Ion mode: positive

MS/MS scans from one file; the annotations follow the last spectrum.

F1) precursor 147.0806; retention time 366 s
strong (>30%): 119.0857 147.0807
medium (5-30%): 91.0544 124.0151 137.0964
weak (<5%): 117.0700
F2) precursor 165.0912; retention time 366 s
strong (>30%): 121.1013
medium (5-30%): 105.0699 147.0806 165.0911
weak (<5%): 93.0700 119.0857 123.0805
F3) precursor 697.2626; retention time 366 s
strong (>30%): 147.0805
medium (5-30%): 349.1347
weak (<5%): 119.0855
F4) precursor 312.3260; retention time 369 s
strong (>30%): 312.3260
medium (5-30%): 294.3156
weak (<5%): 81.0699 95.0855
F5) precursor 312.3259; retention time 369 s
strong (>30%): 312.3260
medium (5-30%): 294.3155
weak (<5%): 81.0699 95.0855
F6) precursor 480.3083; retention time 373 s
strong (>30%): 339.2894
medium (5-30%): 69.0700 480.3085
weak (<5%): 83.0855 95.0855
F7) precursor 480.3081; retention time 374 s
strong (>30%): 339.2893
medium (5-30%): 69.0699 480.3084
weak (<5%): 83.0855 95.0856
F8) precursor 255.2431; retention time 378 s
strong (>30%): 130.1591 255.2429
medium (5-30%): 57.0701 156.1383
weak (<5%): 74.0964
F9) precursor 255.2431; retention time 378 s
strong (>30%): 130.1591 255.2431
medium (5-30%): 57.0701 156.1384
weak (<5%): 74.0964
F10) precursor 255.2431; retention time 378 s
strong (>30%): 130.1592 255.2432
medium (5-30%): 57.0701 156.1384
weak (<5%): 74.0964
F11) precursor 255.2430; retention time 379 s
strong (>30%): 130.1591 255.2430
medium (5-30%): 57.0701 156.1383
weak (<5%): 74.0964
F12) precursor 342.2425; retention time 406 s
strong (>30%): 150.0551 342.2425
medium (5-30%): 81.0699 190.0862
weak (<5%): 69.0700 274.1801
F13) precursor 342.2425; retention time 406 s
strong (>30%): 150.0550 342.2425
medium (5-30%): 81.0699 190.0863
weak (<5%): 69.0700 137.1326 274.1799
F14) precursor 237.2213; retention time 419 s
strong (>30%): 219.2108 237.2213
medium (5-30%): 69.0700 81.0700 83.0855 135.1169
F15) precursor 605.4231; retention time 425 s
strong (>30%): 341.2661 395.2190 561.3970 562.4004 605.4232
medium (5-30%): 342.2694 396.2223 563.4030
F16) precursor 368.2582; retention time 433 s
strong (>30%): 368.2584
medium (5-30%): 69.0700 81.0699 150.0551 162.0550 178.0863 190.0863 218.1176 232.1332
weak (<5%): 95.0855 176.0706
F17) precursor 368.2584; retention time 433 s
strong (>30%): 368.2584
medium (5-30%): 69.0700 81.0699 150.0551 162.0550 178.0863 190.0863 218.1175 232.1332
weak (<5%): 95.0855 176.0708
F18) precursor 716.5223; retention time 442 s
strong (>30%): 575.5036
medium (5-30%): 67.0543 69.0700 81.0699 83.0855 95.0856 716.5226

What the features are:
F1 (147.0806): Composition C10H11O+; not identified further.
F2 (165.0912): Composition C10H13O2+; not identified further.
F3 (697.2626): Composition C44H43O4P2+; not identified further.
Possible structures for C22H21O2P [2M+H]+ (probability): 0.30 Diphenyl(2,4,6-trimethylbenzoyl)phosphine oxide, Cc1cc(C)c(C(=O)P(=O)(c2ccccc2)c2ccccc2)c(C)c1; 0.07 diphenylphosphoryl-(2,3,6-trimethylphenyl)methanone, Cc1ccc(C)c(C(=O)P(=O)(c2ccccc2)c2ccccc2)c1C; 0.05 diphenylphosphanyl 2,3,4-trimethylbenzoate, Cc1ccc(C(=O)OP(c2ccccc2)c2ccccc2)c(C)c1C; 0.58 not listed
F4 (312.3260): Peaks explained: 294.3156 C20H40N+, 95.0855 C7H11+. Composition C20H42NO+; not identified further.
F5 (312.3259): Peaks explained: 294.3155 C20H40N+, 95.0855 C7H11+, 81.0699 C6H9+. Composition C20H42NO+; not identified further.
F6 (480.3083): Composition C23H47NO7P+; not identified further. Class: Glycerophospholipids.
F7 (480.3081): Peaks explained: 339.2893 C21H39O3+, 69.0699 C5H9+. Composition C23H47NO7P+; not identified further.
F8 (255.2431): Fragments: 156.1383 C9H18NO+, 130.1591 C8H20N+. Likely formula C15H30N2O ([M+H]+, ion C15H31N2O+).
Possible structures for C15H30N2O [M+H]+ (probability): 0.32 1,1-dibutyl-3-cyclohexylurea, CCCCN(CCCC)C(=O)NC1CCCCC1; 0.17 3-cyclohexyl-1,1-bis(2-methylpropyl)urea, CC(C)CN(CC(C)C)C(=O)NC1CCCCC1; 0.51 not listed
F9 (255.2431): Peaks explained: 156.1384 C9H18NO+, 130.1591 C8H20N+, 57.0701 C4H9+. Likely formula C15H30N2O ([M+H]+, ion C15H31N2O+).
Possible structures for C15H30N2O [M+H]+ (probability): 0.32 1,1-dibutyl-3-cyclohexylurea, CCCCN(CCCC)C(=O)NC1CCCCC1; 0.17 3-cyclohexyl-1,1-bis(2-methylpropyl)urea, CC(C)CN(CC(C)C)C(=O)NC1CCCCC1; 0.51 not listed
F10 (255.2431): Likely formula C15H30N2O ([M+H]+, ion C15H31N2O+).
Possible structures for C15H30N2O [M+H]+ (probability): 0.32 1,1-dibutyl-3-cyclohexylurea, CCCCN(CCCC)C(=O)NC1CCCCC1; 0.17 3-cyclohexyl-1,1-bis(2-methylpropyl)urea, CC(C)CN(CC(C)C)C(=O)NC1CCCCC1; 0.51 not listed
F11 (255.2430): Fragment formulas: 156.1383 C9H18NO+, 130.1591 C8H20N+. Likely formula C15H30N2O ([M+H]+, ion C15H31N2O+). Class: Organic carbonic acids and derivatives.
Possible structures for C15H30N2O [M+H]+ (probability): 0.32 1,1-dibutyl-3-cyclohexylurea, CCCCN(CCCC)C(=O)NC1CCCCC1; 0.17 3-cyclohexyl-1,1-bis(2-methylpropyl)urea, CC(C)CN(CC(C)C)C(=O)NC1CCCCC1; 0.51 not listed
F12 (342.2425): Likely formula C22H31NO2 ([M+H]+, ion C22H32NO2+).
Possible structures for C22H31NO2 [M+H]+ (probability): 0.14 CC(C)=CCCC(C)=CCCC(C)=CCc1cc(C(=O)O)ccc1N (in silico); 0.86 not listed
F13 (342.2425): Likely formula C22H31NO2 ([M+H]+, ion C22H32NO2+).
Possible structures for C22H31NO2 [M+H]+ (probability): 0.14 CC(C)=CCCC(C)=CCCC(C)=CCc1cc(C(=O)O)ccc1N (in silico); 0.86 not listed
F14 (237.2213): Composition C16H29O+; not identified further.
F15 (605.4231): No annotation.
F16 (368.2582): Main product ions: 232.1332 C14H18NO2+, 190.0863 C11H12NO2+, 178.0863 C10H12NO2+, 162.0550 C9H8NO2+, 81.0699 C6H9+, 69.0700 C5H9+. Composition C24H34NO2+; not identified further.
F17 (368.2584): Fragments: 190.0863 C11H12NO2+, 178.0863 C10H12NO2+, 162.0550 C9H8NO2+, 81.0699 C6H9+. Likely formula C24H33NO2 ([M+H]+, ion C24H34NO2+).
F18 (716.5223): Fragments are those of a phosphatidylethanolamine. Mass fits PE 34:2, C39H74NO8P, as [M+H]+. Sum composition; the individual chains are not resolved.
